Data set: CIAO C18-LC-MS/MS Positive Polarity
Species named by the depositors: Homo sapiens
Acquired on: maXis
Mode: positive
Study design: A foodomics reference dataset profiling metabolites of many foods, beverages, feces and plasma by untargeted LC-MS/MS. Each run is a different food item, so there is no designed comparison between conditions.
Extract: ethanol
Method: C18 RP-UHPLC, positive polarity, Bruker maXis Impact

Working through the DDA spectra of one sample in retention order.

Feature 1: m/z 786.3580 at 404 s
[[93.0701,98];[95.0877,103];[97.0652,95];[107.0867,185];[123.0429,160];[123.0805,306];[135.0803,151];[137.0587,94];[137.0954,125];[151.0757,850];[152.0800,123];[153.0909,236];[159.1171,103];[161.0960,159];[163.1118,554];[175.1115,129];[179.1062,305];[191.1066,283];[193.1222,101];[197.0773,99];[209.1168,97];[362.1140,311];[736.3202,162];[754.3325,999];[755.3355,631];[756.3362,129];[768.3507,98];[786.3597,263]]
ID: Level 3: C43H51N3O11 | [M+H]+ | Rifaximin or isomer | COC1C=COC2(C)Oc3c(C)c(O)c4c(O)c(c5c(nc6cc(C)ccn65)c4c3C2=O)NC(=O)C(C)=CC=CC(C)C(O)C(C)C(O)C(C)C(OC(C)=O)C1C. Belongs to Phenylpropanoids and polyketides / Macrolactams.
Assigned peaks: 93.0701 C7H9+; 97.0652 C6H9O+; 107.0867 C8H11+; 135.0803 C9H11O+; 151.0757 C9H11O2+; 153.0909 C9H13O2+; 159.1171 C12H15+; 161.0960 C11H13O+; 163.1118 C11H15O+; 175.1115 C12H15O+; 179.1062 C11H15O2+; 191.1066 C12H15O2+; 193.1222 C12H17O2+; 209.1168 C12H17O3+; 362.1140 C20H16N3O4+; 736.3202 C42H46N3O9+ (loss of CH6O2); 754.3325 C42H48N3O10+ (loss of CH4O); 786.3597 precursor

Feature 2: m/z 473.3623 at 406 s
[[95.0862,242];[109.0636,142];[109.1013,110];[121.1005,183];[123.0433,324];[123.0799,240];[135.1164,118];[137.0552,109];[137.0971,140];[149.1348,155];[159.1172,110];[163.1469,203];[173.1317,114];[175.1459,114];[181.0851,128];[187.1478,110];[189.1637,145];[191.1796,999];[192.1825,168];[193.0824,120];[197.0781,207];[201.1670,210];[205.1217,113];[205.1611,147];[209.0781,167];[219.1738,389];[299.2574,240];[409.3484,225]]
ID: Composition C30H49O4+; not identified further. Class: Prenol lipids.
Assigned peaks: 95.0862 C7H11+; 109.1013 C8H13+; 121.1005 C9H13+; 135.1164 C10H15+; 137.0971 C9H13O+; 159.1172 C12H15+; 173.1317 C13H17+; 181.0851 C10H13O3+; 187.1478 C14H19+; 189.1637 C14H21+; 191.1796 C14H23+; 205.1217 C13H17O2+; 219.1738 C15H23O+; 299.2574 C18H35O3+ (loss of C12H14O); 409.3484 C29H45O+ (loss of CH2O2 + H2O)

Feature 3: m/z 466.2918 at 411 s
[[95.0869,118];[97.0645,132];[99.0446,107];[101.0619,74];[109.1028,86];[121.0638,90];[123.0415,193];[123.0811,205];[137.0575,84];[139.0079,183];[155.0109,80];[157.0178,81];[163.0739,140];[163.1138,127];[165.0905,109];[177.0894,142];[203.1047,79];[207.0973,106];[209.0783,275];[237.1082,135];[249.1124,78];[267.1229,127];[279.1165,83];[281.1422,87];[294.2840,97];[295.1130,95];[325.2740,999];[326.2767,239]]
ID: LPE 17:1, C22H44NO7P, [M+H]+; lysophosphatidylethanolamine by its class-specific fragments. The chain is known only by its carbons and double bonds.
Assigned peaks: 95.0869 C7H11+; 97.0645 C6H9O+; 99.0446 C5H7O2+; 121.0638 C8H9O+; 155.0109 C3H8O5P+; 165.0905 C10H13O2+; 249.1124 C14H17O4+; 325.2740 C20H37O3+ (loss of C2H8NO4P)

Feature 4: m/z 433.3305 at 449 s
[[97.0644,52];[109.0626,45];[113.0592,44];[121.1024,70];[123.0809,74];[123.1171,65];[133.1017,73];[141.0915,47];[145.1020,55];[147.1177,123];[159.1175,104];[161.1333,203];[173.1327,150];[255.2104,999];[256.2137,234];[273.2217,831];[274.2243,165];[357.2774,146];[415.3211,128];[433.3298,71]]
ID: Likely formula C27H44O4 ([M+H]+, ion C27H45O4+).
Assigned peaks: 97.0644 C6H9O+; 113.0592 C6H9O2+; 121.1024 C9H13+; 123.1171 C9H15+; 133.1017 C10H13+; 141.0915 C8H13O2+; 145.1020 C11H13+; 147.1177 C11H15+; 159.1175 C12H15+; 161.1333 C12H17+; 173.1327 C13H17+; 255.2104 C19H27+ (loss of C8H18O4); 273.2217 C19H29O+ (loss of C8H16O3); 357.2774 C24H37O2+ (loss of C3H8O2); 415.3211 C27H43O3+ (loss of H2O); 433.3298 precursor

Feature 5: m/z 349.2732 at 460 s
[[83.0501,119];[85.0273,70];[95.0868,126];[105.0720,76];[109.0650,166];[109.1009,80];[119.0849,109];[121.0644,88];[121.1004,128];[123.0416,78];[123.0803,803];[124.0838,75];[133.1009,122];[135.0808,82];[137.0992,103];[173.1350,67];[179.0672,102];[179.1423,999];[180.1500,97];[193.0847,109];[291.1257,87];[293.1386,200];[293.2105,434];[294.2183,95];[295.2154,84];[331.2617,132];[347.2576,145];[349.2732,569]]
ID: Composition C22H37O3+; not identified further.
Assigned peaks: 83.0501 C5H7O+; 95.0868 C7H11+; 109.0650 C7H9O+; 109.1009 C8H13+; 119.0849 C9H11+; 121.0644 C8H9O+; 121.1004 C9H13+; 133.1009 C10H13+; 135.0808 C9H11O+; 179.1423 C12H19O+ (loss of C10H18O2); 293.2105 C18H29O3+ (loss of C4H8); 331.2617 C22H35O2+ (loss of H2O); 349.2732 precursor

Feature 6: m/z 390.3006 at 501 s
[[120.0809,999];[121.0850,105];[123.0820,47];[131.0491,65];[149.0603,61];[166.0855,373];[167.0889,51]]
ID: [M+H]+ of Phe-C15:0 (C24H39NO3); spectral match. CCCCCCCCCCCCCCC(=O)NC(Cc1ccccc1)C(=O)O The spectrum does not place double bonds or branches.
Assigned peaks: 120.0809 C8H10N+; 131.0491 C9H7O+; 149.0603 C9H9O2+; 166.0855 C9H12NO2+

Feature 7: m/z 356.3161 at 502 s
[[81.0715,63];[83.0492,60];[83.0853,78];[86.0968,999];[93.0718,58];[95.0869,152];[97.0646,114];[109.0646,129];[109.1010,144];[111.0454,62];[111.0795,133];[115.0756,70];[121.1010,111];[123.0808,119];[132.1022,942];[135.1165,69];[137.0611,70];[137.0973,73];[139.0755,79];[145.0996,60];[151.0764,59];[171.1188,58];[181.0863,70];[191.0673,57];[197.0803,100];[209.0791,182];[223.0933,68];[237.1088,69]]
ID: Likely formula C21H41NO3 ([M+H]+, ion C21H42NO3+). Class: Carboxylic acids and derivatives.
Assigned peaks: 83.0492 C5H7O+; 83.0853 C6H11+; 86.0968 C5H12N+; 95.0869 C7H11+; 97.0646 C6H9O+; 109.0646 C7H9O+; 109.1010 C8H13+; 111.0454 C6H7O2+; 111.0795 C7H11O+; 115.0756 C6H11O2+; 121.1010 C9H13+; 132.1022 C6H14NO2+; 135.1165 C10H15+; 137.0973 C9H13O+; 139.0755 C8H11O2+; 151.0764 C9H11O2+
Structure candidates for C21H41NO3 [M+H]+, most likely first: 3-methyl-2-(pentadecanoylamino)pentanoic acid, CCCCCCCCCCCCCCC(=O)NC(C(=O)O)C(C)CC: 0.11; 4-methyl-2-(pentadecanoylamino)pentanoic acid, CCCCCCCCCCCCCCC(=O)NC(CC(C)C)C(=O)O (in silico): 0.05; not listed: 0.84

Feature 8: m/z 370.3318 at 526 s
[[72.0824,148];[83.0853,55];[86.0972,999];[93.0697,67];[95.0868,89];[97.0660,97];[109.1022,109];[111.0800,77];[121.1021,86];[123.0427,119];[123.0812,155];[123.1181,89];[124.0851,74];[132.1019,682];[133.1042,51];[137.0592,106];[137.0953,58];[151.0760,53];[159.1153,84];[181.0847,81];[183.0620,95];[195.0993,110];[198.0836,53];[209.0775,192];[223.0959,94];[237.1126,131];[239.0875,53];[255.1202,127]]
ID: Composition C22H44NO3+; not identified further.
Assigned peaks: 83.0853 C6H11+; 86.0972 C5H12N+; 93.0697 C7H9+; 95.0868 C7H11+; 97.0660 C6H9O+; 109.1022 C8H13+; 111.0800 C7H11O+; 121.1021 C9H13+; 123.1181 C9H15+; 132.1019 C6H14NO2+; 137.0953 C9H13O+; 151.0760 C9H11O2+

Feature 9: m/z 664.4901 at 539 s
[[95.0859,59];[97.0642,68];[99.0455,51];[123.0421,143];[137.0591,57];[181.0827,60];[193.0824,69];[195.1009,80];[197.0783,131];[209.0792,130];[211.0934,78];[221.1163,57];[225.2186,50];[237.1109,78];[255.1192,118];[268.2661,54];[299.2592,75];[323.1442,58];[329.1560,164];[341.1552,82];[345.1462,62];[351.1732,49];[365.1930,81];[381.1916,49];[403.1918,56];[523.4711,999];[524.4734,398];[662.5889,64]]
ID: PE 30:0, C35H70NO8P, [M+H]+; phosphatidylethanolamine by its class-specific fragments.
Assigned peaks: 95.0859 C7H11+; 97.0642 C6H9O+; 99.0455 C5H7O2+; 195.1009 C11H15O3+; 221.1163 C13H17O3+; 237.1109 C13H17O4+; 268.2661 C17H34NO+; 299.2592 C18H35O3+; 345.1462 C16H26O6P+; 523.4711 C33H63O4+ (loss of C2H8NO4P)

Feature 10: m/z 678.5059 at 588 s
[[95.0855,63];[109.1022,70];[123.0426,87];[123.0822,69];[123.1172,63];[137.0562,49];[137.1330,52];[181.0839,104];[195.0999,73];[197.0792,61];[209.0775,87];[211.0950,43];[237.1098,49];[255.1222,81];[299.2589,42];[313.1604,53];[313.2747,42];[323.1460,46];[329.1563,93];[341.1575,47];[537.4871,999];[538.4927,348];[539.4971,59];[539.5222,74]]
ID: Level 3: PE 31:0 | C36H72NO8P | [M+H]+.
Assigned peaks: 95.0855 C7H11+; 109.1022 C8H13+; 123.1172 C9H15+; 137.1330 C10H17+; 255.1222 C13H19O5+; 299.2589 C18H35O3+; 313.2747 C19H37O3+; 537.4871 C34H65O4+ (loss of C2H8NO4P)

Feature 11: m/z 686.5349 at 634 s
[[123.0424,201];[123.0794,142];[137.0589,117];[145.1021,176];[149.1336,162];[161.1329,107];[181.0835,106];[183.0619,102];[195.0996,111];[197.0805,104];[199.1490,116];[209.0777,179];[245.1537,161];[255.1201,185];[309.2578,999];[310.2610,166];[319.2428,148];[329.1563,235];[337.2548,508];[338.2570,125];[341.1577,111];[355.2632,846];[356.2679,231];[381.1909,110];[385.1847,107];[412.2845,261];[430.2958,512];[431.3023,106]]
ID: Likely formula C42H71NO6 ([M+H]+, ion C42H72NO6+). Class: Steroids and steroid derivatives.
Assigned peaks: 145.1021 C11H13+; 149.1336 C11H17+; 161.1329 C12H17+; 199.1490 C15H19+; 245.1537 C16H21O2+; 309.2578 C23H33+; 319.2428 C24H31+; 329.1563 C23H21O2+; 337.2548 C24H33O+; 355.2632 C24H35O2+; 412.2845 C26H38NO3+; 430.2958 C26H40NO4+
Structure candidates for C42H71NO6 [M+H]+, most likely first: CCCCCCCCCCCCCCCC(=O)OC1CCC2(C)C(CCC3C2CC(=O)C2(C)C(C(C)CCC(=O)NCC(=O)O)CCC32)C1 (in silico): 0.22; not listed: 0.78

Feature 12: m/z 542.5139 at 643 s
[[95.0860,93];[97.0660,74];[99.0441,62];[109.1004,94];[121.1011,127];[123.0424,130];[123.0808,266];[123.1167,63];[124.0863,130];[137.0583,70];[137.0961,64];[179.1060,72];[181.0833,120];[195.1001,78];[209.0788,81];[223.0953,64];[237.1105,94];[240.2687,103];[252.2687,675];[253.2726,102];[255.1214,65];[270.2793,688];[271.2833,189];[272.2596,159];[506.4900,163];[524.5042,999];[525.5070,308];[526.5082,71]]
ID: Likely formula C33H67NO4 ([M+H]+, ion C33H68NO4+). Class: Sphingolipids.
Assigned peaks: 95.0860 C7H11+; 97.0660 C6H9O+; 99.0441 C5H7O2+; 109.1004 C8H13+; 121.1011 C9H13+; 123.1167 C9H15+; 137.0961 C9H13O+; 179.1060 C11H15O2+; 240.2687 C16H34N+; 252.2687 C17H34N+; 270.2793 C17H36NO+; 272.2596 C16H34NO2+; 524.5042 C33H66NO3+ (loss of H2O)

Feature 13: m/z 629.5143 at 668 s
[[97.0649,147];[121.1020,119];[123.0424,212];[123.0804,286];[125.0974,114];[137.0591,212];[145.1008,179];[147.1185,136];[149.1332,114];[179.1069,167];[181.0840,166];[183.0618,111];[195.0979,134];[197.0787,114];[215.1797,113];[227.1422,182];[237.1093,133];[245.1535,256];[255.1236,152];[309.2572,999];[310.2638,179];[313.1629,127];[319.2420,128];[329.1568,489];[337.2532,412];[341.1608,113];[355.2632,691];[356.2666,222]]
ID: Likely formula C40H68O5 ([M+H]+, ion C40H69O5+). Class: Steroids and steroid derivatives.
Assigned peaks: 97.0649 C6H9O+; 121.1020 C9H13+; 125.0974 C8H13O+; 145.1008 C11H13+; 147.1185 C11H15+; 149.1332 C11H17+; 179.1069 C11H15O2+; 215.1797 C16H23+; 227.1422 C16H19O+; 245.1535 C16H21O2+; 255.1236 C13H19O5+; 309.2572 C23H33+; 319.2420 C24H31+; 337.2532 C24H33O+; 355.2632 C24H35O2+
Structure candidates for C40H68O5 [M+H]+, most likely first: CCCCCCCCCCCCCCCC(=O)OC1CCC2(C)C(CCC3C2CC(=O)C2(C)C(C(C)CCC(=O)O)CCC32)C1 (in silico): 0.17; not listed: 0.83
